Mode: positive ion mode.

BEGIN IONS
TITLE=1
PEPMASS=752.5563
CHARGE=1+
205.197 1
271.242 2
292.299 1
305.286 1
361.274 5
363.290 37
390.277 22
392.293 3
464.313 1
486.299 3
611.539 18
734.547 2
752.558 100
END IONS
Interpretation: Ion C43H79NO7P+, likely [M+H]+ of C43H78NO7P; structure open. Likely class: Glycerophospholipids. Observed at 436 s.

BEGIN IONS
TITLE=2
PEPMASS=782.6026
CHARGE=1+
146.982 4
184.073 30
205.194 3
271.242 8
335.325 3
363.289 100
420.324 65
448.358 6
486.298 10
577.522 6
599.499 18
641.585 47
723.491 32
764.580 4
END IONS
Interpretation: Ion formula C45H85NO7P+; adduct and structure open. Likely class: Glycerophospholipids. Observed at 498 s.

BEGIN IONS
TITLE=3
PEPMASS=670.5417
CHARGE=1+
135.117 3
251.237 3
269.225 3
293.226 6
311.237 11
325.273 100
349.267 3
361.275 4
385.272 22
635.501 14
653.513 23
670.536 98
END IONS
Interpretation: [M+NH4]+ of DG 17:1_22:6, C42H68O5 (rule-based lipid annotation). Observed at 438 s.

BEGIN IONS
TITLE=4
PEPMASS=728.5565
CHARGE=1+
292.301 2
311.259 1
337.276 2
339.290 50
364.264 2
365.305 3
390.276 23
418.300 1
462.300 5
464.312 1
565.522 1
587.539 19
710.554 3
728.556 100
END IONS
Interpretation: Ion C41H79NO7P+, likely [M+H]+ of C41H78NO7P; structure open. Likely class: Glycerophospholipids. Observed at 441 s.

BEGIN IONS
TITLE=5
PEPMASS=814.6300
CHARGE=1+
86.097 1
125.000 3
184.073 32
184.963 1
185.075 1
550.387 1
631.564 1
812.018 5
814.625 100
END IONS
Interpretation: phosphatidylcholine; PC 38:2; C46H88NO8P; [M+H]+. Observed at 452 s.

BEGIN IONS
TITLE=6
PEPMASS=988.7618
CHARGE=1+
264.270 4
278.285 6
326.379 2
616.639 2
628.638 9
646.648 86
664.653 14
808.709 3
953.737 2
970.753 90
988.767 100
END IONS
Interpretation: [M+H]+ of Hex2Cer 43:1;O2, C55H105NO13. Observed at 501 s.

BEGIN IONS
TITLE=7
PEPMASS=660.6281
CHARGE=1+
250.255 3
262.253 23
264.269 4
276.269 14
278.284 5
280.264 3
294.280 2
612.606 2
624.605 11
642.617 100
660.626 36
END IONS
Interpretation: Ion formula C43H82NO3+; adduct and structure open. Likely class: Sphingolipids. Observed at 504 s.

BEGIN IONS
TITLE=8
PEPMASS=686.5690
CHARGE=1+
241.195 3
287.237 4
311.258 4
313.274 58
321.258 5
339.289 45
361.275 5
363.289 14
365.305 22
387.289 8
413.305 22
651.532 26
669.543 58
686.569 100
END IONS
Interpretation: Fragments are those of a diacylglycerol. Mass fits DG 40:6, C43H72O5, as [M+NH4]+. Observed at 469 s.

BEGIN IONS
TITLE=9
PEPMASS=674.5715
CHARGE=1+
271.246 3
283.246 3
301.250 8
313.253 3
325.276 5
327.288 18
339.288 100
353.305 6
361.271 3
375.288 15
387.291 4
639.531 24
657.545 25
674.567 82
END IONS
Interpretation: Best formula C40H77NO5 as [M+Na]+; not identified further. Observed at 482 s.

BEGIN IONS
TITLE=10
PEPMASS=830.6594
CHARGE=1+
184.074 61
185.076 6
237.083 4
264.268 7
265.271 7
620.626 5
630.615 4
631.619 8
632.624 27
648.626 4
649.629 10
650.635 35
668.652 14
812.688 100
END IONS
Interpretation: [M+H]+ of PC 39:1, C47H92NO8P (rule-based lipid annotation). Only the total of carbons and double bonds is known. Observed at 495 s.

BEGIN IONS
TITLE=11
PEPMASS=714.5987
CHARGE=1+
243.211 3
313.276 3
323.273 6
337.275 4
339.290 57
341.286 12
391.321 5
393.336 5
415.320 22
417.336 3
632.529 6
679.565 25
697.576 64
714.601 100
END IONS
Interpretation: Level 3: DG 18:1_24:5 | C45H76O5 | [M+NH4]+. Observed at 495 s.

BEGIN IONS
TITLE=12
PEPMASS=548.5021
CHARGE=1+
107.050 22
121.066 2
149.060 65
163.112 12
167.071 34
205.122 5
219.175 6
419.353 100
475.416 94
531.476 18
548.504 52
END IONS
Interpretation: Ion formula C35H66NO3+; adduct and structure open. Likely class: Fatty Acyls. Observed at 491 s.

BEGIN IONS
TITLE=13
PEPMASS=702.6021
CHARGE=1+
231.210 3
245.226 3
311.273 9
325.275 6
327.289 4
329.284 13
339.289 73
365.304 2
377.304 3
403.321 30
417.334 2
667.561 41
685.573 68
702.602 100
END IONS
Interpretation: DG 18:1_23:4, C44H76O5, [M+NH4]+; diacylglycerol by its class-specific fragments. Double-bond positions are not determined. Observed at 500 s.

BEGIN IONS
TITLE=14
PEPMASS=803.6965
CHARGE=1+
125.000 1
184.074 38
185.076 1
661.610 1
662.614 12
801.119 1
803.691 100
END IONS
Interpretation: [M+H]+ of SM 41:0;O2, C46H95N2O6P (rule-based lipid annotation). Observed at 505 s.

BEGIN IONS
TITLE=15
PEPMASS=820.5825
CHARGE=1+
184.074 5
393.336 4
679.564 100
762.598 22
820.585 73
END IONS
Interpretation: Lipid: PE 42:6 (C47H82NO8P, [M+H]+). Observed at 436 s.

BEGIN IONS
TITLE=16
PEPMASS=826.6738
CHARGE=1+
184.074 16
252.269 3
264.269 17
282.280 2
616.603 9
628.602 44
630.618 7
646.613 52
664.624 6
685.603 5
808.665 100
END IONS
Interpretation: Ion C48H92NO9+, likely [M+H]+ of C48H91NO9; structure open. Observed at 467 s.

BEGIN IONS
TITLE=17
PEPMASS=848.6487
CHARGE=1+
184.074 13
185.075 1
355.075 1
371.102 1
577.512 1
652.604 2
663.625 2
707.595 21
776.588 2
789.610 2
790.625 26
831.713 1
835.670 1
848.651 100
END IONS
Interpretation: Lipid: PC O-42:6 (C50H90NO7P, [M+H]+). Observed at 475 s.

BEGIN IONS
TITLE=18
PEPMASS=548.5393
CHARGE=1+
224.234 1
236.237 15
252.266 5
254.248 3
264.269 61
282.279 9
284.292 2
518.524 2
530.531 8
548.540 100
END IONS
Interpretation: Ion formula C36H70NO2+; adduct and structure open. Likely class: Sphingolipids. Observed at 450 s.

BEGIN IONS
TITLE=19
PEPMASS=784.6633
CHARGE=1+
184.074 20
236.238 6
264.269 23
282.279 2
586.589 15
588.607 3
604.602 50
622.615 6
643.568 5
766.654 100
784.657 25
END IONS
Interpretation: Ion C46H90NO8+, likely [M+H]+ of C46H89NO8; structure open. Likely class: Sphingolipids. Observed at 480 s.

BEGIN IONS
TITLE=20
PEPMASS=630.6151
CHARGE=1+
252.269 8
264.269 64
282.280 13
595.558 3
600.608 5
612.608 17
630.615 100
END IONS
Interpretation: Ion formula C42H80NO2+; adduct and structure open. Likely class: Sphingolipids. Observed at 510 s.

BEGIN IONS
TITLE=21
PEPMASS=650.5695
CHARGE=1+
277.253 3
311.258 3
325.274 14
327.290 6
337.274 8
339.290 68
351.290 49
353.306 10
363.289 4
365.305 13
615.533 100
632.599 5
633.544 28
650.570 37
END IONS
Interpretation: Fragments are those of a diacylglycerol. Mass fits DG 18:1_19:2, C40H72O5, as [M+NH4]+. Observed at 479 s.

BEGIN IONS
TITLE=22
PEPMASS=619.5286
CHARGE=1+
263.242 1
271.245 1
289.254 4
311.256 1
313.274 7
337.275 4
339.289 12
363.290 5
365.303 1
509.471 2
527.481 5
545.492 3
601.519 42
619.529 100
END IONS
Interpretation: Ion formula C39H71O5+; adduct and structure open. Likely class: Glycerolipids. Observed at 468 s.

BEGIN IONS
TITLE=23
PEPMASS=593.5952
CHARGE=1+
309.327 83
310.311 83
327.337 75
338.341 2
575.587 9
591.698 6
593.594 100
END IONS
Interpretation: Ion formula C38H77N2O2+; adduct and structure open. Likely class: Fatty Acyls. Observed at 494 s.

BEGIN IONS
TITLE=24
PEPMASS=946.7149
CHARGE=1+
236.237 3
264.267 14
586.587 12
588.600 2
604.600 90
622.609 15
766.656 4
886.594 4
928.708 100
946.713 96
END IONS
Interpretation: Lipid Hex2Cer 18:1;O2/22:0 (C52H99NO13, [M+H]+), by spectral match. Compound class: dihexosylceramide. Observed at 465 s.

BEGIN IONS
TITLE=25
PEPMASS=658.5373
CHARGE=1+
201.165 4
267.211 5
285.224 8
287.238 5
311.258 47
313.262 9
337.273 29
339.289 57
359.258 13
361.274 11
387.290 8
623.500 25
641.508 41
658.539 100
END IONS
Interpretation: [M+NH4]+ of DG 38:6, C41H68O5 (rule-based lipid annotation). Observed at 441 s.

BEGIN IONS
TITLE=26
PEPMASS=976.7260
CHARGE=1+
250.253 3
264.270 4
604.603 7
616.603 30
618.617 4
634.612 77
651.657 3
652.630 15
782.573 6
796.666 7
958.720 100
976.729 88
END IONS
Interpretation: Tentative composition C53H102NO14+. Observed at 468 s.

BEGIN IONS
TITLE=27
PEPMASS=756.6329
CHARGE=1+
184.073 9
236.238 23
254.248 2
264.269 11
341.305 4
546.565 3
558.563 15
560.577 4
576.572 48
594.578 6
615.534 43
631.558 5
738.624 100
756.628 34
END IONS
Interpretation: Ion C44H86NO8+, likely [M+H]+ of C44H85NO8; structure open. Likely class: Sphingolipids. Observed at 449 s.

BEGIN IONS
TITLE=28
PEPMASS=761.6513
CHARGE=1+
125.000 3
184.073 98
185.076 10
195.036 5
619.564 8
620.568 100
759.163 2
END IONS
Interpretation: sphingomyelin; SM 38:0;O2; C43H89N2O6P; [M+H]+. Sum composition; the individual chains are not resolved. Observed at 454 s.

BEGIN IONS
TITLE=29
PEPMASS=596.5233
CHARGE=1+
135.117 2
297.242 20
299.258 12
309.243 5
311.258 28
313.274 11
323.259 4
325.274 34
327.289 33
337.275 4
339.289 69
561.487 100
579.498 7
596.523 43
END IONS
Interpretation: diacylglycerol; DG 33:2; C36H66O5; [M+NH4]+. Only the total of carbons and double bonds is known. Observed at 451 s.

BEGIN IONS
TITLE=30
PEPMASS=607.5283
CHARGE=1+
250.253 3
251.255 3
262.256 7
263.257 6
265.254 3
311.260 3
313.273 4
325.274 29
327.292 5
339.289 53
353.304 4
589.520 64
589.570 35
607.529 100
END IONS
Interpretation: Ion C38H71O5+, likely [M+H]+ of C38H70O5; structure open. Likely class: Glycerolipids. Observed at 474 s.

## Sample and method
Sample origin: Homo sapiens
Material: cultured liver cells
Strain: HepG2
Method: positive mode QTOF
Data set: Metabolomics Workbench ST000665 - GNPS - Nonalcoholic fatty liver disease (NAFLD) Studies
